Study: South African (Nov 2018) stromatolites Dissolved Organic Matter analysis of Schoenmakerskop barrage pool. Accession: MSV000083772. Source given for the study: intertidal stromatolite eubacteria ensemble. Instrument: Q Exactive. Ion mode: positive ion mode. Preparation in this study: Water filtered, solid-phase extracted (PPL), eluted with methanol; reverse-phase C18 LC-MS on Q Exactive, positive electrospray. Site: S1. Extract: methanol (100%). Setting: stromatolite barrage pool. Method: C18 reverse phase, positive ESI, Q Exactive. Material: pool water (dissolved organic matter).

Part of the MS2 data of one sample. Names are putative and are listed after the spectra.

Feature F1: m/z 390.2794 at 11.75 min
155.085/8 <C12H11+>|157.101/5 <C12H13+>|162.127/5 <C11H16N+>|164.107/26 <C10H14NO+>|
174.127/5 <C12H16N+>|180.138/5 <C11H18NO+>|192.138/4 <C12H18NO+>|211.148/11 <C16H19+>|
372.270/10|390.279/100 <C27H36NO+ (precursor)>
Feature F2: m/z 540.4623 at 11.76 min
76.040/100 <C2H6NO2+>|81.070/15 <C6H9+>|95.085/18 <C7H11+>|109.101/21 <C8H13+>|
121.101/18 <C9H13+>|135.117/20 <C10H15+>|149.132/14 <C11H17+>|205.195/15 <C15H25+>|
298.237/79 <C17H32NO3+>|316.248/24 <C17H34NO4+>
Feature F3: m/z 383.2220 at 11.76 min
81.070/7 <C6H9+>|95.086/10 <C7H11+>|109.101/5 <C8H13+>|145.101/5 <C11H13+>|
157.101/8 <C12H13+>|159.117/5 <C12H15+>|175.112/8 <C12H15O+>|365.320/11|
368.199/11 <C23H28O4+•>|383.222/100 <C24H31O4+ (precursor)>
Feature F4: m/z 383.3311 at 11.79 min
81.070/23 <C6H9+>|95.086/41 <C7H11+>|109.101/18 <C8H13+>|145.101/20 <C11H13+>|
147.117/21 <C11H15+>|157.101/28 <C12H13+>|159.117/28 <C12H15+>|175.112/34 <C12H15O+>|
365.320/49 <C27H41+>|383.330/100 <C27H43O+ (precursor)>
Feature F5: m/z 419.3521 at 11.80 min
81.070/21 <C6H9+>|95.085/35 <C7H11+>|109.101/18 <C8H13+>|145.101/22 <C11H13+>|
147.117/18 <C11H15+>|157.101/34 <C12H13+>|159.117/42 <C12H15+>|173.133/20 <C13H17+>|
365.320/100 <C27H41+>|383.331/65 <C27H43O+>
Feature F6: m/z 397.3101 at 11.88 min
83.086/8 <C6H11+>|109.101/7 <C8H13+>|111.080/23 <C7H11O+>|167.143/22 <C11H19O+>|
179.142/10 <C12H19O+>|229.123/19 <C15H17O2+>|285.185/38 <C19H25O2+>|339.231/8 <C23H31O2+>|
341.247/69 <C23H33O2+>|397.309/100 <C27H41O2+ (precursor)>
Feature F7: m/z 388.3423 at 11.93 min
89.060/10|91.054/6 <C7H7+>|101.060/24 <C5H9O2+>|111.044/37 <C6H7O2+>|
129.055/65 <C6H9O3+>|133.086/6|147.065/100 <C6H11O4+>|235.051/8|
291.115/7|347.178/7
Feature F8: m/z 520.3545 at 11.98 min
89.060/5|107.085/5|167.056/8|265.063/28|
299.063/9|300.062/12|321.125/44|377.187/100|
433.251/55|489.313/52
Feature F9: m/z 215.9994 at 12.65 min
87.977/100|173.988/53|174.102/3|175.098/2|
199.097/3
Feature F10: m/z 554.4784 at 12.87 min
76.040/100 <C2H6NO2+>|81.070/12 <C6H9+>|83.086/17 <C6H11+>|97.101/14 <C7H13+>|
121.101/20 <C9H13+>|135.117/11 <C10H15+>|219.211/13 <C16H27+>|237.221/32 <C16H29O+>|
312.253/72 <C18H34NO3+>|330.263/22 <C18H36NO4+>
Feature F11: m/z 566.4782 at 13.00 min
83.086/6 <C6H11+>|90.055/100 <C3H8NO2+>|97.101/6 <C7H13+>|121.101/8 <C9H13+>|
135.117/6 <C10H15+>|219.210/4|237.221/10 <C16H29O+>|294.242/4|
326.269/39 <C19H36NO3+>|344.279/11 <C19H38NO4+>

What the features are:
F1 (390.2794): Composition C27H36NO+; not identified further. Likely class: Prenol lipids.
F2 (540.4623): Composition C32H62NO5+; not identified further. Likely class: Carboxylic acids and derivatives.
F3 (383.2220): Composition C24H31O4+; not identified further.
F4 (383.3311): Composition C27H43O+; not identified further. Likely class: Steroids and steroid derivatives.
F5 (419.3521): Ion C27H47O3+, likely [M+H]+ of C27H46O3; structure open. Likely class: Steroids and steroid derivatives.
F6 (397.3101): Ion formula probably C27H41O2+.
F7 (388.3423): Composition C22H46NO4+; not identified further.
F8 (520.3545): Not annotated.
F9 (215.9994): Unknown.
F10 (554.4784): Composition C33H64NO5+; not identified further. Likely class: Carboxylic acids and derivatives.
F11 (566.4782): Composition C34H64NO5+; not identified further. Likely class: Carboxylic acids and derivatives.
